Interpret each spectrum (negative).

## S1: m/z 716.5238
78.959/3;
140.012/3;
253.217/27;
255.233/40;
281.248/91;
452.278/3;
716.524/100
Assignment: Head-group and chain ions give phosphatidylethanolamine: PE 16:0_18:1, C39H76NO8P, [M-H]-.
Peak formulas, by exact mass: 253.217: C16H29O2-; 255.233: C16H31O2-; 281.248: C18H33O2-; 716.524: precursor

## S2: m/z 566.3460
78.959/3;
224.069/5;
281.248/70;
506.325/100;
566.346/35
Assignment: Ion C27H53NO9P-, likely [M+HCOO]- of C26H52NO7P; structure open. Class: Glycerophospholipids. Estimated probability 0.98.
Peak formulas, by exact mass: 224.069: C7H15NO5P-; 281.248: C18H33O2-; 506.325: C25H49NO7P- (loss of C2H4O2); 566.346: precursor

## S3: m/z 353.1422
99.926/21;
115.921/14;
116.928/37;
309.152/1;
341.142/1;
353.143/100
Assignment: Unassigned.

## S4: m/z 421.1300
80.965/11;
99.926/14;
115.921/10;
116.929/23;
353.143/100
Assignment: Unassigned.

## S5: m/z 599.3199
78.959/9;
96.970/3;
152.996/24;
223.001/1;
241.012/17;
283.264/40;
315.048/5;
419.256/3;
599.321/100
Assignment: Lipid: LPI 18:0 (C27H53O12P, [M-H]-).
Peak formulas, by exact mass: 78.959: O3P-; 96.970: H2O4P-; 152.996: C3H6O5P-; 241.012: C6H10O8P-; 283.264: C18H35O2-; 315.048: C9H16O10P-; 419.256: C21H40O6P-; 599.321: precursor

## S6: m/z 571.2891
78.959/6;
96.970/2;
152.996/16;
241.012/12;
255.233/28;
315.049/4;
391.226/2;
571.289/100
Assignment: [M-H]- of LPI 16:0, C25H49O12P (rule-based lipid annotation). Branching and the place of the chain on the backbone are not determined.
Peak formulas, by exact mass: 78.959: O3P-; 96.970: H2O4P-; 152.996: C3H6O5P-; 241.012: C6H10O8P-; 255.233: C16H31O2-; 315.049: C9H16O10P-; 391.226: C19H36O6P-; 571.289: precursor

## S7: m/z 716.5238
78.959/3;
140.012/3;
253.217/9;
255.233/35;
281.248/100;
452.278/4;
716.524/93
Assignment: PE 16:0_18:1, C39H76NO8P, [M-H]-; phosphatidylethanolamine by its class-specific fragments. Double-bond positions are not determined.
Peak formulas, by exact mass: 253.217: C16H29O2-; 255.233: C16H31O2-; 281.248: C18H33O2-; 452.278: C21H43NO7P-; 716.524: precursor

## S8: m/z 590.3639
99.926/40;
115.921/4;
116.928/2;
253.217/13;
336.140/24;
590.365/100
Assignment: Not annotated.

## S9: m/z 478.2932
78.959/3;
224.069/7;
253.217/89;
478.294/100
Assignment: Ion C23H45NO7P-, likely [M-H]- of C23H46NO7P; structure open. Class: Glycerophospholipids. Estimated probability 0.99.
Peak formulas, by exact mass: 224.069: C7H15NO5P-; 253.217: C16H29O2-; 478.294: precursor
Possible structures for C23H46NO7P [M-H]- (probability): CCCCCCC=CCCCCCCCC(=O)OCC(O)COP(=O)(O)OCCN(C)C (in silico): 15%; not listed: 85%

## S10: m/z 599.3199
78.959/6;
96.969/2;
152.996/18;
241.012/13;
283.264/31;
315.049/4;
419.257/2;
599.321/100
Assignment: Level 3: LPI 18:0 | C27H53O12P | [M-H]-.
Peak formulas, by exact mass: 78.959: O3P-; 96.969: H2O4P-; 152.996: C3H6O5P-; 241.012: C6H10O8P-; 283.264: C18H35O2-; 315.049: C9H16O10P-; 419.257: C21H40O6P-; 599.321: precursor

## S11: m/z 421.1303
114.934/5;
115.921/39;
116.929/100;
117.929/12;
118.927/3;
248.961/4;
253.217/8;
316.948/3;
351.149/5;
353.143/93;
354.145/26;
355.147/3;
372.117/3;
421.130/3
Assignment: Unknown.

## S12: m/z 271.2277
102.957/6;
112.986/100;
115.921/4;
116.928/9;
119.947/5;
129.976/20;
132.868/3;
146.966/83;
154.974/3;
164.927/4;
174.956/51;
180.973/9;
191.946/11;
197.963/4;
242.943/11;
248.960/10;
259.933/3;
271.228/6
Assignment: Not annotated.

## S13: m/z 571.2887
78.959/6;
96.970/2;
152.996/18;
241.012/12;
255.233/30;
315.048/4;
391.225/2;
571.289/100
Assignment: Lipid: LPI 16:0 (C25H49O12P, [M-H]-).
Peak formulas, by exact mass: 78.959: O3P-; 96.970: H2O4P-; 152.996: C3H6O5P-; 241.012: C6H10O8P-; 255.233: C16H31O2-; 315.048: C9H16O10P-; 391.225: C19H36O6P-; 571.289: precursor

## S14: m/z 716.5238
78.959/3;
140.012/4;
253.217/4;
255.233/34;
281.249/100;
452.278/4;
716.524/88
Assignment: PE 16:0_18:1, C39H76NO8P, [M-H]-; phosphatidylethanolamine by its class-specific fragments.
Peak formulas, by exact mass: 253.217: C16H29O2-; 255.233: C16H31O2-; 281.249: C18H33O2-; 716.524: precursor

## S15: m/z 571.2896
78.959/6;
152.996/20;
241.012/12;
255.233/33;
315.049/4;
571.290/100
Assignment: [M-H]- of LPI 16:0, C25H49O12P (rule-based lipid annotation).
Peak formulas, by exact mass: 78.959: O3P-; 152.996: C3H6O5P-; 241.012: C6H10O8P-; 255.233: C16H31O2-; 315.049: C9H16O10P-; 571.290: precursor

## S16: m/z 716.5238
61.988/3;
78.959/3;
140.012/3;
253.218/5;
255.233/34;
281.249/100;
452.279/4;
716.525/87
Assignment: Fragments are those of a phosphatidylethanolamine. Mass fits PE 16:0_18:1, C39H76NO8P, as [M-H]-.
Peak formulas, by exact mass: 253.218: C16H29O2-; 255.233: C16H31O2-; 281.249: C18H33O2-; 452.279: C21H43NO7P-; 716.525: precursor

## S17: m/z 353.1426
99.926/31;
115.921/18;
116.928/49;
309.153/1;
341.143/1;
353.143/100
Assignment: Unknown.

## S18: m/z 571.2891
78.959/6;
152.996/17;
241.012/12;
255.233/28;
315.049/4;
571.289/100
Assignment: Fragments are those of a lysophosphatidylinositol. Mass fits LPI 16:0, C25H49O12P, as [M-H]-.
Peak formulas, by exact mass: 78.959: O3P-; 152.996: C3H6O5P-; 241.012: C6H10O8P-; 255.233: C16H31O2-; 315.049: C9H16O10P-; 571.289: precursor

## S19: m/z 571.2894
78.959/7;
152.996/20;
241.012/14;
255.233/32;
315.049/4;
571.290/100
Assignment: LPI 16:0, C25H49O12P, [M-H]-; lysophosphatidylinositol by its class-specific fragments.
Peak formulas, by exact mass: 78.959: O3P-; 152.996: C3H6O5P-; 241.012: C6H10O8P-; 255.233: C16H31O2-; 315.049: C9H16O10P-; 571.290: precursor

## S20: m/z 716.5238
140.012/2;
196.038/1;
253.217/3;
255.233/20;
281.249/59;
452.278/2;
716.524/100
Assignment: [M-H]- of PE 16:0_18:1, C39H76NO8P (rule-based lipid annotation).
Peak formulas, by exact mass: 253.217: C16H29O2-; 255.233: C16H31O2-; 281.249: C18H33O2-; 716.524: precursor

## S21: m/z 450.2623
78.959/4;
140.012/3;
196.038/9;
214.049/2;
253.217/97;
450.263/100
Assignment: lysophosphatidylethanolamine; LPE 16:1; C21H42NO7P; [M-H]-.
Peak formulas, by exact mass: 78.959: O3P-; 196.038: C5H11NO5P-; 253.217: C16H29O2-; 450.263: precursor

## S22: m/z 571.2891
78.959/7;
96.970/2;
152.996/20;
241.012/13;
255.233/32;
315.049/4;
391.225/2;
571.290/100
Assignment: [M-H]- of LPI 16:0, C25H49O12P (rule-based lipid annotation).
Peak formulas, by exact mass: 78.959: O3P-; 96.970: H2O4P-; 152.996: C3H6O5P-; 241.012: C6H10O8P-; 255.233: C16H31O2-; 315.049: C9H16O10P-; 391.225: C19H36O6P-; 571.290: precursor
